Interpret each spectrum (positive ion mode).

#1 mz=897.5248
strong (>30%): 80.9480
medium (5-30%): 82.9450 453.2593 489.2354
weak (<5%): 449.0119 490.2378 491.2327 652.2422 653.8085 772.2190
No confident match or formula. Elutes at 258 s.

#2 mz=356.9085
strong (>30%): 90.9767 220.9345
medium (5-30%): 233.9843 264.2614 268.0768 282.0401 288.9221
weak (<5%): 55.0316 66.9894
No confident match or formula. Elutes at 269 s.

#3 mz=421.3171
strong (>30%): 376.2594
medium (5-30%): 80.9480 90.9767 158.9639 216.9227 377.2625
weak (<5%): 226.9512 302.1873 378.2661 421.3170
Unassigned. Elutes at 278 s.

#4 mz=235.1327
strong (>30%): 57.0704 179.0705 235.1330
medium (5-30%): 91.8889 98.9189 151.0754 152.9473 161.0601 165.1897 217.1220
Composition C14H19O3+; not identified further. Elutes at 278 s.
Assigned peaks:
- 235.1330: C14H19O3+ precursor
- 217.1220: C14H17O2+ loss of H2O
- 179.0705: C10H11O3+ loss of C4H8
- 161.0601: C10H9O2+ loss of C4H10O
- 151.0754: C9H11O2+ loss of C5H8O
- 57.0704: C4H9+

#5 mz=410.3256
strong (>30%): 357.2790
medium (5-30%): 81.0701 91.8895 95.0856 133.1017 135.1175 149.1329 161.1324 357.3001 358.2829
Level 3: C24H40O4 | [M+NH4]+ | ChenoDeoxyCholic acid or isomer | CC(CCC(=O)O)C1CCC2C3C(O)CC4CC(O)CCC4(C)C3CCC12C Alternative with the same formula: Deoxycholic acid (CC(CCC(=O)O)C1CCC2C3CCC4CC(O)CCC4(C)C3CC(O)C12C). Elutes at 292 s.
Assigned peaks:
- 357.2790: C24H37O2+ loss of 2 H2O + NH3
- 161.1324: C12H17+
- 149.1329: C11H17+
- 135.1175: C10H15+
- 133.1017: C10H13+
- 95.0856: C7H11+
- 81.0701: C6H9+

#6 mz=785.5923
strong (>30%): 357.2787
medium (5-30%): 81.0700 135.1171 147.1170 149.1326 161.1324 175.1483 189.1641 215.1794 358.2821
Composition C48H81O8+; not identified further. Elutes at 292 s.
Ranked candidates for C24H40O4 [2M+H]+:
- 0.30 ChenoDeoxyCholic acid, CC(CCC(=O)O)C1CCC2C3C(O)CC4CC(O)CCC4(C)C3CCC12C
- 0.29 Hyodeoxycholic acid, CC(CCC(=O)O)C1CCC2C3CC(O)C4CC(O)CCC4(C)C3CCC12C
- 0.07 1beta,3alpha-Dihydroxy-5beta-cholan-24-oic Acid, CC(CCC(=O)O)C1CCC2C3CCC4CC(O)CC(O)C4(C)C3CCC12C
- 0.06 CC(CCC(=O)O)C1CCC2C3CCC4CC(O)CCC4(C)C3C(O)CC12C
- 0.05 CC(CCC(=O)O)C1CCC2C3CCC4CCC(O)C(O)C4(C)C3CCC12C
- 0.23 not listed
Assigned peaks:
- 357.2787: C24H37O2+
- 215.1794: C16H23+
- 189.1641: C14H21+
- 175.1483: C13H19+
- 161.1324: C12H17+
- 149.1326: C11H17+
- 147.1170: C11H15+
- 135.1171: C10H15+
- 81.0700: C6H9+

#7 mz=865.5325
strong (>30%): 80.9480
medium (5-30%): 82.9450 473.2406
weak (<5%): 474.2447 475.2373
Not annotated. Elutes at 293 s.

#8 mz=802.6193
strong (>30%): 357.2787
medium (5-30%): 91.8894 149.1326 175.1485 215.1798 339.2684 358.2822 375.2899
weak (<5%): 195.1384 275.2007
Composition C48H84NO8+; not identified further. This ion alone may not settle the call. Elutes at 294 s.
Assigned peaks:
- 375.2899: C24H39O3+
- 357.2787: C24H37O2+
- 339.2684: C24H35O+
- 275.2007: C18H27O2+
- 215.1798: C16H23+
- 195.1384: C12H19O2+
- 175.1485: C13H19+
- 149.1326: C11H17+

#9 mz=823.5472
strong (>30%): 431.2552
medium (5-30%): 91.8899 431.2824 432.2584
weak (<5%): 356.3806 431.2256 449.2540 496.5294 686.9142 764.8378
Unassigned. Elutes at 296 s.

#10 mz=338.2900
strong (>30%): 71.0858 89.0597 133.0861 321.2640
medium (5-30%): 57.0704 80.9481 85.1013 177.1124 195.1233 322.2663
Likely formula C17H36O5 ([M+NH4]+, ion C17H40NO5+). Elutes at 304 s.
Ranked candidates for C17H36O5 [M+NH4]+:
- 0.29 2-[2-[2-(2-nonoxyethoxy)ethoxy]ethoxy]ethanol, CCCCCCCCCOCCOCCOCCOCCO
- 0.18 2-[2-[2-[2-(7-methyloctoxy)ethoxy]ethoxy]ethoxy]ethanol, CC(C)CCCCCCOCCOCCOCCOCCO
- 0.09 2-[2-[2-[2-(6-methyloctoxy)ethoxy]ethoxy]ethoxy]ethanol, CCC(C)CCCCCOCCOCCOCCOCCO
- 0.44 not listed
Assigned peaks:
- 321.2640: C17H37O5+ loss of NH3
- 195.1233: C8H19O5+
- 85.1013: C6H13+
- 71.0858: C5H11+
- 57.0704: C4H9+

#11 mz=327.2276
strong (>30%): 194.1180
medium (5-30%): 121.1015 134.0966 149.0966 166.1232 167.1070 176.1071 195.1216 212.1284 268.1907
Likely formula C17H27NO4 ([M+NH4]+, ion C17H31N2O4+). Elutes at 316 s.
Assigned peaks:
- 268.1907: C15H26NO3+ loss of C2H5NO
- 212.1284: C11H18NO3+
- 194.1180: C11H16NO2+
- 176.1071: C11H14NO+
- 167.1070: C10H15O2+
- 166.1232: C10H16NO+
- 149.0966: C10H13O+
- 134.0966: C9H12N+
- 121.1015: C9H13+

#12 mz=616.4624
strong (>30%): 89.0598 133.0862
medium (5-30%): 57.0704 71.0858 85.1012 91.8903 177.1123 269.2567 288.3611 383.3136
Likely formula C30H62O11 ([M+NH4]+, ion C30H66NO11+). Elutes at 319 s.
Ranked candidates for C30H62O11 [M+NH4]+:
- 0.48 CCCCCCCCCCOCCOCCOCCOCCOCCOCCOCCOCCOCCOCCO
- 0.03 CC(C)CCCCCCCOCCOCCOCCOCCOCCOCCOCCOCCOCCOCCO (in silico)
- 0.49 not listed
Assigned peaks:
- 177.1123: C8H17O4+
- 133.0862: C6H13O3+
- 89.0598: C4H9O2+
- 85.1012: C6H13+
- 71.0858: C5H11+
- 57.0704: C4H9+

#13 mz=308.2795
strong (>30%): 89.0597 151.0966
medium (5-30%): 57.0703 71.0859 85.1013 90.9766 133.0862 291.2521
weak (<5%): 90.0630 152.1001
Likely formula C16H34O4 ([M+NH4]+, ion C16H38NO4+). Elutes at 323 s.
Ranked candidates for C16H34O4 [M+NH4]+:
- 0.49 2-[2-(2-decoxyethoxy)ethoxy]ethanol, CCCCCCCCCCOCCOCCOCCO
- 0.14 2-[2-[2-(8-methylnonoxy)ethoxy]ethoxy]ethanol, CC(C)CCCCCCCOCCOCCOCCO
- 0.06 2-[2-[2-(3-methylnonoxy)ethoxy]ethoxy]ethanol, CCCCCCC(C)CCOCCOCCOCCO
- 0.04 2-[2-[2-(7-methylnonoxy)ethoxy]ethoxy]ethanol, CCC(C)CCCCCCOCCOCCOCCO
- 0.27 not listed
Assigned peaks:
- 151.0966: C6H15O4+
- 85.1013: C6H13+
- 71.0859: C5H11+
- 57.0703: C4H9+

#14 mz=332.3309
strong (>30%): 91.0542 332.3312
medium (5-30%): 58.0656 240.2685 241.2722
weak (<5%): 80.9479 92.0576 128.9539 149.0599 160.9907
Benzyl-dimethyl-tetradecylammonium, CCCCCCCCCCCCCC[N+](C)(C)Cc1ccccc1 or a close isomer (C23H42N, [M]+). Likely class: Benzene and substituted derivatives. Elutes at 326 s.
Ranked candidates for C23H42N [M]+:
- 0.97 Benzyl-dimethyl-tetradecylammonium, CCCCCCCCCCCCCC[N+](C)(C)Cc1ccccc1
- 0.03 not listed
Assigned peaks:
- 332.3312: C23H42N+ precursor
- 240.2685: C16H34N+ loss of C7H8
- 91.0542: C7H7+
- 58.0656: C3H8N+

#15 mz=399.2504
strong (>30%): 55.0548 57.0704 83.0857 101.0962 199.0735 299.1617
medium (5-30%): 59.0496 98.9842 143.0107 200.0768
Best structure, with high confidence: Tri(butoxyethyl)phosphate, CCCCOCCOP(=O)(OCCOCCCC)OCCOCCCC (C18H39O7P, [M+H]+). Likely class: Organic phosphoric acids and derivatives. Elutes at 334 s.
Ranked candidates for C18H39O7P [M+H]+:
- 0.97 Tri(butoxyethyl)phosphate, CCCCOCCOP(=O)(OCCOCCCC)OCCOCCCC
- 0.03 not listed
Assigned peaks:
- 299.1617: C12H28O6P+ from *OP(=O)(OCCOCCCC)OCCOCCCC
- 199.0735: C6H16O5P+
- 143.0107: C2H8O5P+
- 101.0962: C6H13O+ from *CCOCCCC
- 98.9842: H4O4P+
- 83.0857: C6H11+
- 59.0496: C3H7O+
- 57.0704: C4H9+ from *CCCC
- 55.0548: C4H7+

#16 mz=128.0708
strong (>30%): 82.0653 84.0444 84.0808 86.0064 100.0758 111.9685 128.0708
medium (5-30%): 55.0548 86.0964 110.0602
Composition C6H10NO2+; not identified further. Elutes at 341 s.
Ranked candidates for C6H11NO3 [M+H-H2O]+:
- 0.07 Allysine, NC(CCCC=O)C(=O)O
- 0.04 5-oxo-norleucine, CC(=O)CCC(N)C(=O)O
- 0.04 4-amino-5-oxohexanoic acid, CC(=O)C(N)CCC(=O)O
- 0.85 not listed
Assigned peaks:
- 128.0708: C6H10NO2+ precursor
- 110.0602: C6H8NO+ loss of H2O
- 100.0758: C5H10NO+ loss of CO
- 84.0808: C5H10N+ loss of CO2
- 84.0444: C4H6NO+ loss of C2H4O
- 82.0653: C5H8N+ loss of CH2O2
- 55.0548: C4H7+ loss of C2H3NO2

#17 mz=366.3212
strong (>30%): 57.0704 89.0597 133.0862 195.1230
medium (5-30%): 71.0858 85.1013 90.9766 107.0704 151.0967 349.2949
Likely formula C19H40O5 ([M+NH4]+, ion C19H44NO5+). Elutes at 344 s.
Ranked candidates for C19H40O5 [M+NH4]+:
- 0.50 2-[2-[2-(2-undecoxyethoxy)ethoxy]ethoxy]ethanol, CCCCCCCCCCCOCCOCCOCCOCCO
- 0.04 2-[2-[2-[2-(9-methyldecoxy)ethoxy]ethoxy]ethoxy]ethanol, CC(C)CCCCCCCCOCCOCCOCCOCCO
- 0.46 not listed
Assigned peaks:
- 349.2949: C19H41O5+ loss of NH3
- 195.1230: C8H19O5+
- 151.0967: C6H15O4+
- 107.0704: C4H11O3+
- 85.1013: C6H13+
- 71.0858: C5H11+
- 57.0704: C4H9+

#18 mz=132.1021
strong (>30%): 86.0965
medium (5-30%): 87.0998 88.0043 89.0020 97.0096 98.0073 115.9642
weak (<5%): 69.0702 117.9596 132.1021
Likely formula C6H13NO2 ([M+H]+, ion C6H14NO2+). Elutes at 349 s.
Ranked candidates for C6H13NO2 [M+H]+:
- 0.13 Leucine, CC(C)CC(N)C(=O)O
- 0.06 Isoleucine, CCC(C)C(N)C(=O)O
- 0.04 Norleucine, CCCCC(N)C(=O)O
- 0.77 not listed
Assigned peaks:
- 132.1021: C6H14NO2+ precursor
- 86.0965: C5H12N+ loss of CH2O2

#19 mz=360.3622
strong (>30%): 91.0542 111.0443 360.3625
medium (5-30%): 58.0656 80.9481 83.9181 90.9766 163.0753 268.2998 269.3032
Composition C25H46N+; not identified further. Elutes at 351 s.
Assigned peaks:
- 360.3625: C25H46N+ precursor
- 268.2998: C18H38N+ loss of C7H8
- 91.0542: C7H7+
- 58.0656: C3H8N+

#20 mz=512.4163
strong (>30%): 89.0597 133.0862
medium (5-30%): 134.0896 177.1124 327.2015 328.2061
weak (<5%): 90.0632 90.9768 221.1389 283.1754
Likely formula C26H54O8 ([M+NH4]+, ion C26H58NO8+). Likely class: Organooxygen compounds. Elutes at 354 s.
Ranked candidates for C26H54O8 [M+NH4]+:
- 0.30 Dodecylheptaglycol, CCCCCCCCCCCCOCCOCCOCCOCCOCCOCCOCCO
- 0.05 CCCCCCCCCCC(C)OCCOCCOCCOCCOCCOCCOCCO (in silico)
- 0.65 not listed
Assigned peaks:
- 327.2015: C14H31O8+
- 177.1124: C8H17O4+
- 133.0862: C6H13O3+
- 89.0597: C4H9O2+

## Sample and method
Sample origin: Prevotella buccae
Acquired on: Q Exactive
Preparation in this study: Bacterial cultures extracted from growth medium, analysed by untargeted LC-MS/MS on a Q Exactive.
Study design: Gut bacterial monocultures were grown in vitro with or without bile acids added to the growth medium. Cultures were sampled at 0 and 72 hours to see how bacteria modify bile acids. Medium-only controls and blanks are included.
Material: bacterial culture
Treatment: bile acids added
Time: 72 h
Strain: G000184945 | Segatella buccae A021
Dataset: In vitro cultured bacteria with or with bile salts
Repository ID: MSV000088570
